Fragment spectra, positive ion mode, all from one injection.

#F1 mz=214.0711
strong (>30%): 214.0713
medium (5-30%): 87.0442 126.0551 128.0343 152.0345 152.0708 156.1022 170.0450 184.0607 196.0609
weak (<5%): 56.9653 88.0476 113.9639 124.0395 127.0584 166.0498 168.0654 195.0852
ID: Ion C9H12NO5+, likely [M+H]+ of C9H11NO5; structure open. Observed at 21 s.
Assigned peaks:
  214.0713 = C9H12NO5+ precursor
  196.0609 = C9H10NO4+ loss of H2O
  184.0607 = C8H10NO4+ loss of CH2O
  170.0450 = C7H8NO4+ loss of C2H4O
  168.0654 = C8H10NO3+ loss of CH2O2
  166.0498 = C8H8NO3+ loss of CH4O2
  152.0708 = C8H10NO2+ loss of CH2O3
  152.0345 = C7H6NO3+ loss of C2H6O2
  128.0343 = C5H6NO3+ loss of C4H6O2
  126.0551 = C6H8NO2+ loss of C3H4O3
  124.0395 = C6H6NO2+ loss of C3H6O3
  87.0442 = C4H7O2+ loss of C5H5NO3

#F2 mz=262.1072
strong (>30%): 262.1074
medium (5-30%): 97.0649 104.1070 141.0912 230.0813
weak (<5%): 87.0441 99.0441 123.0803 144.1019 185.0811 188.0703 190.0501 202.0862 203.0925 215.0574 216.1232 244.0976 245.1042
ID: Ion C14H16NO4+, likely [M+H]+ of C14H15NO4; structure open. Observed at 26 s.
Assigned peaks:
  262.1074 = C14H16NO4+ precursor
  245.1042 = C14H15NO3+•
  244.0976 = C14H14NO3+ loss of H2O
  230.0813 = C13H12NO3+ loss of CH4O
  215.0574 = C12H9NO3+•
  202.0862 = C12H12NO2+ loss of C2H4O2
  190.0501 = C10H8NO3+ loss of C4H8O
  188.0703 = C11H10NO2+ loss of C3H6O2
  185.0811 = C9H13O4+ loss of C5H3N
  141.0912 = C8H13O2+ loss of C6H3NO2
  123.0803 = C8H11O+ loss of C6H5NO3
  99.0441 = C5H7O2+ loss of C9H9NO2
  97.0649 = C6H9O+ loss of C8H7NO3
  87.0441 = C4H7O2+ loss of C10H9NO2

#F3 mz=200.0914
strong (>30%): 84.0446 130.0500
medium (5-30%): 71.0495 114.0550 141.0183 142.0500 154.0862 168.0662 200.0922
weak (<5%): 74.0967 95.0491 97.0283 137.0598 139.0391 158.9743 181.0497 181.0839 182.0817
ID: Ion formula C9H14NO4+; adduct and structure open. Likely class: Carboxylic acids and derivatives. Observed at 29 s.
Chance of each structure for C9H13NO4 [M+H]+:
  5-oxo-1-(3-oxobutyl)pyrrolidine-2-carboxylic acid, CC(=O)CCN1C(=O)CCC1C(=O)O: 45%
  1-butanoyl-5-oxopyrrolidine-2-carboxylic acid, CCCC(=O)N1C(=O)CCC1C(=O)O: 6%
  1-(2-methylpropanoyl)-5-oxopyrrolidine-2-carboxylic acid, CC(C)C(=O)N1C(=O)CCC1C(=O)O: 5%
  3-methyl-4-(3-oxobutyl)morpholine-2,5-dione, CC(=O)CCN1C(=O)COC(=O)C1C: 4%
  O=C1CCC(C(=O)OCC=CCO)N1 (in silico): 3%
  something else: 37%
Assigned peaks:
  200.0922 = C9H14NO4+ precursor
  168.0662 = C8H10NO3+ loss of CH4O
  154.0862 = C8H12NO2+ loss of CH2O2
  142.0500 = C6H8NO3+ loss of C3H6O
  141.0183 = C6H5O4+ loss of C3H9N
  130.0500 = C5H8NO3+ loss of C4H6O
  114.0550 = C5H8NO2+ loss of C4H6O2
  84.0446 = C4H6NO+ loss of C5H8O3
  71.0495 = C4H7O+ loss of C5H7NO3

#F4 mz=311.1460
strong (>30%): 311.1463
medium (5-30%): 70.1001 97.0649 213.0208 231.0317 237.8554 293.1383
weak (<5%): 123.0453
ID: No annotation. Observed at 59 s.

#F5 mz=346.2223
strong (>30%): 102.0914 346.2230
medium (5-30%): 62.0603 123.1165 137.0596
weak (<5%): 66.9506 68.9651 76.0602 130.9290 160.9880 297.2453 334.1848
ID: Ion C17H32NO6+, likely [M+H]+ of C17H31NO6; structure open. Observed at 65 s.
Chance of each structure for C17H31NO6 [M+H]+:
  CC1(C)CC(OC(=O)CCC(=O)OCCO)CC(C)(C)N1CCO (in silico): 16%
  CC1(C)CC(OCCOC(=O)CCC(=O)O)CC(C)(C)N1CCO (in silico): 5%
  something else: 79%
Assigned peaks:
  346.2230 = C17H32NO6+ precursor
  137.0596 = C8H9O2+
  123.1165 = C9H15+
  102.0914 = C5H12NO+
  62.0603 = C2H8NO+

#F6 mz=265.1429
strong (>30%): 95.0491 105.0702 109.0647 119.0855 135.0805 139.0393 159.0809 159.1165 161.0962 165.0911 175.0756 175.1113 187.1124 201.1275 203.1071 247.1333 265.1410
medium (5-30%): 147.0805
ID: Unassigned. Observed at 88 s.

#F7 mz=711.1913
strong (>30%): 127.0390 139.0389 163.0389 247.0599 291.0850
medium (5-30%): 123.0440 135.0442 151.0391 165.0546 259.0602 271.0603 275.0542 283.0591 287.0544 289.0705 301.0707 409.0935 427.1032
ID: Ion C35H35O16+, likely [M+H]+ of C35H34O16; structure open. Likely class: Flavonoids. Observed at 98 s.
Chance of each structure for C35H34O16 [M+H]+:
  Oc1cc(O)c2c(c1)OC(c1ccc(O)c(O)c1)C(OC1OCC(O)C(O)C1O)C2c1c(O)cc(O)c2c1OC(c1ccc(O)c(O)c1)C(O)C2 (in silico): 16%
  Oc1cc(O)c2c(c1)OC(c1ccc(O)c(O)c1)C(O)C2c1c(OC2OCC(O)C(O)C2O)cc(O)c2c1OC(c1ccc(O)c(O)c1)C(O)C2: 6%
  something else: 78%
Assigned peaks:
  427.1032 = C22H19O9+
  409.0935 = C22H17O8+
  301.0707 = C16H13O6+
  289.0705 = C15H13O6+
  287.0544 = C15H11O6+
  283.0591 = C16H11O5+
  275.0542 = C14H11O6+
  271.0603 = C15H11O5+
  259.0602 = C14H11O5+
  247.0599 = C13H11O5+
  165.0546 = C9H9O3+
  163.0389 = C9H7O3+
  151.0391 = C8H7O3+
  139.0389 = C7H7O3+
  135.0442 = C8H7O2+
  127.0390 = C6H7O3+
  123.0440 = C7H7O2+

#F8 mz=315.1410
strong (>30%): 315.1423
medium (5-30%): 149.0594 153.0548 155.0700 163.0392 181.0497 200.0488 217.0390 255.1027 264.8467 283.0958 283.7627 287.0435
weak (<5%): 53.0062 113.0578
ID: No annotation. Observed at 111 s.

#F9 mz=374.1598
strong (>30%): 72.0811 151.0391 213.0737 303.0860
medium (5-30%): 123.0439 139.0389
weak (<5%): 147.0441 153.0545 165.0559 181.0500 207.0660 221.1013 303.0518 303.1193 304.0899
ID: Ion C20H24NO6+, likely [M+H]+ of C20H23NO6; structure open. Likely class: Flavonoids. Observed at 127 s.
Assigned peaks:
  303.0860 = C16H15O6+ loss of C4H9N
  151.0391 = C8H7O3+
  139.0389 = C7H7O3+
  123.0439 = C7H7O2+
  72.0811 = C4H10N+

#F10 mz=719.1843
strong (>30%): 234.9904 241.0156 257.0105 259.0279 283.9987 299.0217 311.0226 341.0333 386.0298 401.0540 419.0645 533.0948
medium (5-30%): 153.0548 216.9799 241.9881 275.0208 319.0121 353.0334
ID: Unassigned. Observed at 129 s.

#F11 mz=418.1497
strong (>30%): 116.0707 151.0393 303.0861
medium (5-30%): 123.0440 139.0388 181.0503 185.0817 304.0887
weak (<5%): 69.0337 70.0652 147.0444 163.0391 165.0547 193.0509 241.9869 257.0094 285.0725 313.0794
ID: Ion C21H24NO8+, likely [M+H]+ of C21H23NO8; structure open. Observed at 130 s.
Chance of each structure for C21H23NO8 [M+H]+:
  O=C(O)C1CCCN1Cc1c(O)cc(O)c2c1OC(c1ccc(O)c(O)c1)C(O)C2 (in silico): 17%
  something else: 83%
Assigned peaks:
  303.0861 = C16H15O6+ loss of C5H9NO2
  185.0817 = C9H13O4+
  181.0503 = C9H9O4+
  151.0393 = C8H7O3+
  147.0444 = C9H7O2+
  139.0388 = C7H7O3+
  123.0440 = C7H7O2+
  116.0707 = C5H10NO2+

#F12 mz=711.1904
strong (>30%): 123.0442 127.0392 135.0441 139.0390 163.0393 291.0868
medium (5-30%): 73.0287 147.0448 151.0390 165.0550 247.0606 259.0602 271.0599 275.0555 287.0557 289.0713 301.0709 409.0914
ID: Ion C35H35O16+, likely [M+H]+ of C35H34O16; structure open. Observed at 133 s.
Chance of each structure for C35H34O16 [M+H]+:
  Oc1cc(O)c2c(c1)OC(c1ccc(O)c(O)c1)C(OC1OCC(O)C(O)C1O)C2c1c(O)cc(O)c2c1OC(c1ccc(O)c(O)c1)C(O)C2 (in silico): 16%
  Oc1cc(O)c2c(c1)OC(c1ccc(O)c(O)c1)C(O)C2c1c(OC2OCC(O)C(O)C2O)cc(O)c2c1OC(c1ccc(O)c(O)c1)C(O)C2: 6%
  something else: 78%
Assigned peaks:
  409.0914 = C22H17O8+
  301.0709 = C16H13O6+
  291.0868 = C15H15O6+
  289.0713 = C15H13O6+
  287.0557 = C15H11O6+
  275.0555 = C14H11O6+
  271.0599 = C15H11O5+
  259.0602 = C14H11O5+
  247.0606 = C13H11O5+
  165.0550 = C9H9O3+
  163.0393 = C9H7O3+
  151.0390 = C8H7O3+
  147.0448 = C9H7O2+
  139.0390 = C7H7O3+
  135.0441 = C8H7O2+
  127.0392 = C6H7O3+
  123.0442 = C7H7O2+
  73.0287 = C3H5O2+

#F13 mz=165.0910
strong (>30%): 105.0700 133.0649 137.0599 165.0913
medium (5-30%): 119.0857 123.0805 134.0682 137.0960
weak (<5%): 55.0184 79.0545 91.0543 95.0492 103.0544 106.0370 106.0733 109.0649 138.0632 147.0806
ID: Putatively Isoeugenol (C10H12O2, [M+H]+): CC=Cc1ccc(O)c(OC)c1 A positional isomer or stereoisomer could give the same spectrum. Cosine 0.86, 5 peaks. Observed at 134 s.
Assigned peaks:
  165.0913 = C10H13O2+ precursor
  137.0599 = C8H9O2+ loss of C2H4
  133.0649 = C9H9O+ loss of CH4O
  109.0649 = C7H9O+ loss of C3H4O
  105.0700 = C8H9+ loss of C2H4O2

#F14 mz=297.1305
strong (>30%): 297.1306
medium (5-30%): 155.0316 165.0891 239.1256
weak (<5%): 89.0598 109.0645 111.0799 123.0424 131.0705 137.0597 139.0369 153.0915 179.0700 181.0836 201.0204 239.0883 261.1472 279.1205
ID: Ion C13H22NaO6+, likely [M+Na]+ of C13H22O6; structure open. Observed at 136 s.
Assigned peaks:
  297.1306 = C13H22NaO6+ precursor
  279.1205 = C13H20NaO5+ loss of H2O
  239.1256 = C11H20NaO4+ loss of C2H2O2
  239.0883 = C10H16NaO5+ loss of C3H6O
  181.0836 = C8H14NaO3+ loss of C5H8O3
  179.0700 = C10H11O3+ loss of C3H11NaO3
  165.0891 = C8H14NaO2+ loss of C5H8O4
  155.0316 = C5H8NaO4+ loss of C8H14O2
  153.0915 = C9H13O2+ loss of C4H9NaO4
  139.0369 = C5H8NaO3+ loss of C8H14O3
  137.0597 = C8H9O2+ loss of C5H13NaO4
  131.0705 = C6H11O3+ loss of C7H11NaO3
  123.0424 = C5H8NaO2+ loss of C8H14O4
  111.0799 = C7H11O+ loss of C6H11NaO5
  109.0645 = C7H9O+ loss of C6H13NaO5
  89.0598 = C4H9O2+

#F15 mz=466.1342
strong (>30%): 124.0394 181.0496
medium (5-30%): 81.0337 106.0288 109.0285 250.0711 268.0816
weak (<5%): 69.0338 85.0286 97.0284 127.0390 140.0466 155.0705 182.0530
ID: Ion formula C21H24NO11+; adduct and structure open. Likely class: Tannins. Observed at 138 s.
Assigned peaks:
  268.0816 = C12H14NO6+ loss of C9H10O5
  250.0711 = C12H12NO5+
  181.0496 = C9H9O4+
  124.0394 = C6H6NO2+
  109.0285 = C6H5O2+
  106.0288 = C6H4NO+
  81.0337 = C5H5O+

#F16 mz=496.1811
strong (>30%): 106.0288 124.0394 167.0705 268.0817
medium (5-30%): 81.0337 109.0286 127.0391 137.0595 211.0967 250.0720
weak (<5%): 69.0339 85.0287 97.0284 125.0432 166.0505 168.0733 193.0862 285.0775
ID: Ion C23H30NO11+, likely [M+H]+ of C23H29NO11; structure open. Observed at 141 s.
Chance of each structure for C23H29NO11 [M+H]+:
  COc1cc(CC(O)CO)cc(OC)c1OC1OC(COC(=O)c2cccnc2)C(O)C(O)C1O (in silico): 13%
  something else: 87%
Assigned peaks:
  268.0817 = C12H14NO6+
  250.0720 = C12H12NO5+
  211.0967 = C11H15O4+
  167.0705 = C9H11O3+
  137.0595 = C8H9O2+
  127.0391 = C6H7O3+
  124.0394 = C6H6NO2+
  109.0286 = C6H5O2+
  106.0288 = C6H4NO+
  85.0287 = C4H5O2+
  81.0337 = C5H5O+

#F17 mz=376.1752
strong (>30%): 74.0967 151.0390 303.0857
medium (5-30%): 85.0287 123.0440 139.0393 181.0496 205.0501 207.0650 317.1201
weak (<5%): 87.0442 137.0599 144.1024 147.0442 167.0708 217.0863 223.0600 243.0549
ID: Ion C20H26NO6+, likely [M+H]+ of C20H25NO6; structure open. Likely class: Flavonoids. Observed at 143 s.
Chance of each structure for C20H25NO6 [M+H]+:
  CCN(CC)Cc1c(O)cc(O)c2c1OC(c1ccc(O)c(O)c1)C(O)C2 (in silico): 10%
  something else: 90%
Assigned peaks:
  303.0857 = C16H15O6+ loss of C4H11N
  223.0600 = C11H11O5+ loss of C9H15NO
  217.0863 = C13H13O3+ loss of C7H13NO3
  207.0650 = C11H11O4+ loss of C9H15NO2
  205.0501 = C11H9O4+ loss of C9H17NO2
  181.0496 = C9H9O4+ loss of C11H17NO2
  167.0708 = C9H11O3+
  151.0390 = C8H7O3+
  147.0442 = C9H7O2+
  144.1024 = C7H14NO2+
  139.0393 = C7H7O3+
  137.0599 = C8H9O2+
  123.0440 = C7H7O2+
  87.0442 = C4H7O2+
  85.0287 = C4H5O2+
  74.0967 = C4H12N+

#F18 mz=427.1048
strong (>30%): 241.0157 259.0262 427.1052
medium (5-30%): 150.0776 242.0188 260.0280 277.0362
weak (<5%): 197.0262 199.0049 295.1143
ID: Best formula C15H16ClFN8O4 as [M+H]+; not identified further. Observed at 143 s.
Assigned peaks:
  427.1052 = C15H17ClFN8O4+ precursor
  150.0776 = C6H8N5+

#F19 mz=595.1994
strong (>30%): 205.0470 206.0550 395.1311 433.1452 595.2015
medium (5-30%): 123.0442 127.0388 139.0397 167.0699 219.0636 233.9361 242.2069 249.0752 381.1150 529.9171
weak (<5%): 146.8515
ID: Ion C26H36NaO14+, likely [M+Na]+ of C26H36O14; structure open. Observed at 145 s.
Chance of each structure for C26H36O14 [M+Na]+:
  COc1cc(CO)cc(OC)c1OC(CO)C(O)c1cc(OC)c(OC2OC(CO)C(O)C(O)C2O)c(OC)c1 (in silico): 20%
  something else: 80%
Assigned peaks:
  595.2015 = C26H36NaO14+ precursor
  433.1452 = C20H26NaO9+ loss of C6H10O5
  395.1311 = C17H24NaO9+
  381.1150 = C16H22NaO9+
  249.0752 = C13H13O5+
  219.0636 = C10H12NaO4+
  206.0550 = C9H11NaO4+•
  205.0470 = C9H10NaO4+
  167.0699 = C9H11O3+
  139.0397 = C7H7O3+
  127.0388 = C6H7O3+
  123.0442 = C7H7O2+

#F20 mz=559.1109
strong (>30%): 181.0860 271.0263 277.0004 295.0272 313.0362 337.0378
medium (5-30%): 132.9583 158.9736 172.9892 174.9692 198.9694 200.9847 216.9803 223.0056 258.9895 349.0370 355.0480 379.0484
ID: No annotation. Observed at 146 s.

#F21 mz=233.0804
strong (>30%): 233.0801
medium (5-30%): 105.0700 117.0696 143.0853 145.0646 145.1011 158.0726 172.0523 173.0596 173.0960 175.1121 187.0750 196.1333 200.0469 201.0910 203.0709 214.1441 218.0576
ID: Ion formula C13H13O4+; adduct and structure open. Observed at 155 s.
Assigned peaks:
  233.0801 = C13H13O4+ precursor
  218.0576 = C12H10O4+•
  203.0709 = C12H11O3+ loss of CH2O
  200.0469 = C12H8O3+•
  187.0750 = C12H11O2+ loss of CH2O2
  173.0596 = C11H9O2+ loss of C2H4O2
  172.0523 = C11H8O2+•
  158.0726 = C11H10O+•
  145.1011 = C11H13+ loss of C2O4
  145.0646 = C10H9O+ loss of C3H4O3
  143.0853 = C11H11+ loss of C2H2O4
  117.0696 = C9H9+ loss of C4H4O4
  105.0700 = C8H9+ loss of C5H4O4

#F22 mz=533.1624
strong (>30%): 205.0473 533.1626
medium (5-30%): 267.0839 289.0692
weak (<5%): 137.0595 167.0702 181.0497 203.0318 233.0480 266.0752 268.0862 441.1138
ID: Ion formula C24H30NaO12+; adduct and structure open. Observed at 162 s.
Assigned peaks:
  533.1626 = C24H30NaO12+ precursor
  441.1138 = C21H22NaO9+ loss of C3H8O3
  289.0692 = C13H14NaO6+
  267.0839 = C11H16NaO6+
  205.0473 = C9H10NaO4+
  167.0702 = C9H11O3+

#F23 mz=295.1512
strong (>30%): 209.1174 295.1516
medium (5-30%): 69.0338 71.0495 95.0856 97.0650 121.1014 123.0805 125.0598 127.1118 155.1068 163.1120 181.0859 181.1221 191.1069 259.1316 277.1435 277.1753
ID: Ion formula C14H24NaO5+; adduct and structure open. This ion alone may not settle the call. Observed at 164 s.
Assigned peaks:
  295.1516 = C14H24NaO5+ precursor
  209.1174 = C12H17O3+ loss of C2H7NaO2
  191.1069 = C12H15O2+ loss of C2H9NaO3
  181.1221 = C11H17O2+ loss of C3H7NaO3
  181.0859 = C10H13O3+ loss of C4H11NaO2
  163.1120 = C11H15O+ loss of C3H9NaO4
  155.1068 = C9H15O2+ loss of C5H9NaO3
  127.1118 = C8H15O+ loss of C6H9NaO4
  125.0598 = C7H9O2+ loss of C7H15NaO3
  123.0805 = C8H11O+ loss of C6H13NaO4
  121.1014 = C9H13+ loss of C5H11NaO5
  97.0650 = C6H9O+ loss of C8H15NaO4
  95.0856 = C7H11+
  71.0495 = C4H7O+
  69.0338 = C4H5O+

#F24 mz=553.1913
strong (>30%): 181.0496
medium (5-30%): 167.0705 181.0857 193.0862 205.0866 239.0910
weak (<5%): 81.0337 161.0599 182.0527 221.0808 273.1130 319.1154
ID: Ion formula C26H33O13+; adduct and structure open. Observed at 164 s.
Assigned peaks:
  239.0910 = C12H15O5+
  221.0808 = C12H13O4+
  205.0866 = C12H13O3+
  193.0862 = C11H13O3+
  181.0857 = C10H13O3+
  181.0496 = C9H9O4+
  167.0705 = C9H11O3+
  161.0599 = C10H9O2+
  81.0337 = C5H5O+

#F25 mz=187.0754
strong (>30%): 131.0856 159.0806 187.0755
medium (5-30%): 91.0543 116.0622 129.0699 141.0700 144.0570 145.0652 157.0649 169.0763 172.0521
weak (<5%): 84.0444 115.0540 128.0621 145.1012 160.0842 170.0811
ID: Ion formula C12H11O2+; adduct and structure open. Observed at 167 s.
Assigned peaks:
  187.0755 = C12H11O2+ precursor
  172.0521 = C11H8O2+•
  159.0806 = C11H11O+ loss of CO
  157.0649 = C11H9O+ loss of CH2O
  145.0652 = C10H9O+ loss of C2H2O
  144.0570 = C10H8O+•
  141.0700 = C11H9+ loss of CH2O2
  131.0856 = C10H11+ loss of C2O2
  129.0699 = C10H9+ loss of C2H2O2
  115.0540 = C9H7+ loss of C3H4O2
  91.0543 = C7H7+ loss of C5H4O2

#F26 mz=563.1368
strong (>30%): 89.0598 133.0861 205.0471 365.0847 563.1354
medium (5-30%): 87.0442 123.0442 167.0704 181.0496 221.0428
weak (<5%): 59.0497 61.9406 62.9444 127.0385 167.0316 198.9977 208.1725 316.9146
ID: Ion C24H28NaO14+, likely [M+Na]+ of C24H28O14; structure open. Likely class: Tannins. Observed at 169 s.
Chance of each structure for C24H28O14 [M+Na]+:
  COc1cc(C(=O)OCC2OC(Oc3c(OC)cc(C(=O)O)cc3OC)C(O)C(O)C2O)cc(OC)c1O: 43%
  COc1cc(C(=O)OCC2OC(OC(=O)c3cc(OC)c(O)c(OC)c3)C(O)C(O)C2O)cc(OC)c1O: 28%
  something else: 29%
Assigned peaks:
  563.1354 = C24H28NaO14+ precursor
  365.0847 = C15H18NaO9+ loss of C9H10O5
  221.0428 = C9H10NaO5+
  205.0471 = C9H10NaO4+
  181.0496 = C9H9O4+
  167.0704 = C9H11O3+
  167.0316 = C6H8NaO4+
  133.0861 = C6H13O3+
  127.0385 = C6H7O3+
  123.0442 = C7H7O2+
  89.0598 = C4H9O2+
  87.0442 = C4H7O2+
  59.0497 = C3H7O+

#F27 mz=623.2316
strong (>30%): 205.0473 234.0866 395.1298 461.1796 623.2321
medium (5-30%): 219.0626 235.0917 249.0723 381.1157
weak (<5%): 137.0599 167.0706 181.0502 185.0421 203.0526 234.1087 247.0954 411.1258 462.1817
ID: Ion C28H40NaO14+, likely [M+Na]+ of C28H40O14; structure open. Likely class: Lignan glycosides. Observed at 170 s.
Chance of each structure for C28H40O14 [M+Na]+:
  COc1cc(CCCO)cc(OC)c1OC(CO)C(O)c1cc(OC)c(OC2OC(CO)C(O)C(O)C2O)c(OC)c1 (in silico): 16%
  something else: 84%
Assigned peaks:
  623.2321 = C28H40NaO14+ precursor
  461.1796 = C22H30NaO9+ loss of C6H10O5
  411.1258 = C17H24NaO10+
  395.1298 = C17H24NaO9+
  381.1157 = C16H22NaO9+
  249.0723 = C11H14NaO5+
  234.0866 = C11H15NaO4+•
  219.0626 = C10H12NaO4+
  205.0473 = C9H10NaO4+
  185.0421 = C6H10NaO5+
  181.0502 = C9H9O4+

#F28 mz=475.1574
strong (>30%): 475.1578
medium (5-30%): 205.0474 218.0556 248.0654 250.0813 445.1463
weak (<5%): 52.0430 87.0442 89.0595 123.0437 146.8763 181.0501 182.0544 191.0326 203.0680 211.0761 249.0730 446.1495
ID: Ion C22H28NaO10+, likely [M+Na]+ of C22H28O10; structure open. Observed at 172 s.
Chance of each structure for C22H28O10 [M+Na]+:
  COc1cc(C(O)C(CO)Oc2c(OC)cc(C(=O)CCO)cc2OC)cc(OC)c1O (in silico): 11%
  COc1cc(C(O)C(CO)Oc2c(OC)cc(C3OC3CO)cc2OC)cc(OC)c1O (in silico): 3%
  something else: 86%
Assigned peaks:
  475.1578 = C22H28NaO10+ precursor
  445.1463 = C21H26NaO9+ loss of CH2O
  250.0813 = C11H15NaO5+•
  249.0730 = C11H14NaO5+
  248.0654 = C11H13NaO5+•
  218.0556 = C10H11NaO4+•
  211.0761 = C14H11O2+
  205.0474 = C9H10NaO4+
  203.0680 = C10H12NaO3+
  181.0501 = C9H9O4+
  123.0437 = C7H7O2+
  89.0595 = C4H9O2+
  87.0442 = C4H7O2+

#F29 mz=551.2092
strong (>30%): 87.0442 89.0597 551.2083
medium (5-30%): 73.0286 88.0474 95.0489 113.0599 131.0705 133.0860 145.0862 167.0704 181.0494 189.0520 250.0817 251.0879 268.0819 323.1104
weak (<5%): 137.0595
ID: Ion C25H36NaO12+, likely [M+Na]+ of C25H36O12; structure open. Observed at 174 s.
Assigned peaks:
  551.2083 = C25H36NaO12+ precursor
  323.1104 = C14H20NaO7+
  250.0817 = C11H15NaO5+•
  189.0520 = C9H10NaO3+
  181.0494 = C9H9O4+
  167.0704 = C9H11O3+
  145.0862 = C7H13O3+
  133.0860 = C6H13O3+
  131.0705 = C6H11O3+
  113.0599 = C6H9O2+
  95.0489 = C6H7O+
  89.0597 = C4H9O2+
  87.0442 = C4H7O2+
  73.0286 = C3H5O2+

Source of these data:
Instrument: Q Exactive
Run details: run type: blank; method: C18 RP-UHPLC Q Exactive positive
Study: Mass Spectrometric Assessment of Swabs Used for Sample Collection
